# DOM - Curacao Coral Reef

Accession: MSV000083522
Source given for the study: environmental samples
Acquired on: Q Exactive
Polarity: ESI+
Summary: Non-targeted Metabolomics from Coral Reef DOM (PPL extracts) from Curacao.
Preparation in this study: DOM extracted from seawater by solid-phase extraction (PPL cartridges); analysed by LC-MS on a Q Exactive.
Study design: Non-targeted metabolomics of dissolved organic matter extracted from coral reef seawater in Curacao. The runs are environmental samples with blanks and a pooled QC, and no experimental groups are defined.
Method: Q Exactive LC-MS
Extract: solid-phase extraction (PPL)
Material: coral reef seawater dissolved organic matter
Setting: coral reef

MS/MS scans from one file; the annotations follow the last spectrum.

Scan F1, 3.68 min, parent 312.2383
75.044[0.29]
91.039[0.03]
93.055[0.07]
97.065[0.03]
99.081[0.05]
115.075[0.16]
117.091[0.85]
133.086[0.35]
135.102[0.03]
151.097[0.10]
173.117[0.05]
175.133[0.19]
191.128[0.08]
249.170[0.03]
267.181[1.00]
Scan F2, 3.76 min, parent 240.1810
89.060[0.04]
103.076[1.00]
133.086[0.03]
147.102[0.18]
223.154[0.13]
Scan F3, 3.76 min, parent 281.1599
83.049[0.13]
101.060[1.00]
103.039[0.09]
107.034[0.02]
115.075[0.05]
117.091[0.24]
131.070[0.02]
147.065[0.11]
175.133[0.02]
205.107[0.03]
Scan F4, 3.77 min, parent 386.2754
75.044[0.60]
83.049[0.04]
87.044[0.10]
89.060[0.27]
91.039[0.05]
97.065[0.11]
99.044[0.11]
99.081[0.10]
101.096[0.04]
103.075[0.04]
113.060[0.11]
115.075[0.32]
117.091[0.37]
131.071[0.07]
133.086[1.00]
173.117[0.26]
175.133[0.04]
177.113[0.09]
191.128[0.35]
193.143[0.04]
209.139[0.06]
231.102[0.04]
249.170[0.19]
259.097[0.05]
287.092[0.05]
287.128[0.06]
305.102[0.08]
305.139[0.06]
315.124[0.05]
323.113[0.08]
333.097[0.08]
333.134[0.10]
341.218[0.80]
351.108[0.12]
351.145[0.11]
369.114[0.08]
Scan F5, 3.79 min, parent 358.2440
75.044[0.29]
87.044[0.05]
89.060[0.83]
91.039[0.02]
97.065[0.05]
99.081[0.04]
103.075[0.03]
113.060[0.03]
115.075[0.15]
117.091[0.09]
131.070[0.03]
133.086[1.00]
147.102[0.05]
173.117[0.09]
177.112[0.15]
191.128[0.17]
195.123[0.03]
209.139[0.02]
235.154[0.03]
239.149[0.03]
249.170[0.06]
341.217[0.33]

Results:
F1 (312.2383): Likely formula C14H30O6 ([M+NH4]+, ion C14H34NO6+).
Fragment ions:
  75.044 C3H7O2+
  93.055 C3H9O3+
  99.081 C6H11O+
  115.075 C6H11O2+
  117.091 C6H13O2+
  133.086 C6H13O3+
  151.097 C6H15O4+
  267.181 C12H27O6+
F2 (240.1810): C10H22O5, seen as [M+NH4]+; assigned to Tetraglyme, COCCOCCOCCOCCOC.
Possible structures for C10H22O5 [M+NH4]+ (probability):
  Tetraglyme, COCCOCCOCCOCCOC 97%
  none of these 3%
Fragment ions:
  103.076 C5H11O2+ (piece *CCOCCOC)
  147.102 C7H15O3+ (piece *CCOCCOCCOC)
  223.154 C10H23O5+
F3 (281.1599): Ion formula probably C12H25O7+.
Possible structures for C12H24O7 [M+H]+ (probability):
  CC(O)COC(C)COC(C)COC(CO)C(=O)O (in silico) 4%
  CC(O)COC(C)COC(C)COCC(O)C(=O)O (in silico) 4%
  2-hydroxypropyl 2,3-bis(2-hydroxypropoxy)propanoate, CC(O)COCC(OCC(C)O)C(=O)OCC(C)O 4%
  none of these 88%
Fragment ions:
  83.049 C5H7O+
  101.060 C5H9O2+
  103.039 C4H7O3+
  115.075 C6H11O2+
  117.091 C6H13O2+
  147.065 C6H11O4+
F4 (386.2754): Likely formula C17H36O8 ([M+NH4]+, ion C17H40NO8+).
Fragment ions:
  75.044 C3H7O2+
  83.049 C5H7O+
  87.044 C4H7O2+
  89.060 C4H9O2+
  91.039 C3H7O3+
  97.065 C6H9O+
  99.044 C5H7O2+
  99.081 C6H11O+
  101.096 C6H13O+
  103.075 C5H11O2+
  113.060 C6H9O2+
  115.075 C6H11O2+
  117.091 C6H13O2+
  131.071 C6H11O3+
  133.086 C6H13O3+
  173.117 C9H17O3+
  175.133 C9H19O3+
  177.113 C8H17O4+
  191.128 C9H19O4+
  193.143 C9H21O4+
  209.139 C9H21O5+
  341.218 C15H33O8+
F5 (358.2440): Likely formula C15H32O8 ([M+NH4]+, ion C15H36NO8+). Class: Organooxygen compounds.
Possible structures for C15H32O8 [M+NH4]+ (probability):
  COCCOCCOCCOCCOCCOCCOCCO 30%
  OCCCOCCOCCOCCOCCOCCOCCO 19%
  CC(O)COCCOCCOCCOCCOCCOCCO 17%
  CC(CO)OCCOCCOCCOCCOCCOCCO (in silico) 3%
  none of these 31%
Fragment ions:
  75.044 C3H7O2+
  87.044 C4H7O2+
  89.060 C4H9O2+
  97.065 C6H9O+
  99.081 C6H11O+
  115.075 C6H11O2+
  117.091 C6H13O2+
  133.086 C6H13O3+
  147.102 C7H15O3+
  173.117 C9H17O3+
  177.112 C8H17O4+
  191.128 C9H19O4+
  249.170 C12H25O5+
  341.217 C15H33O8+
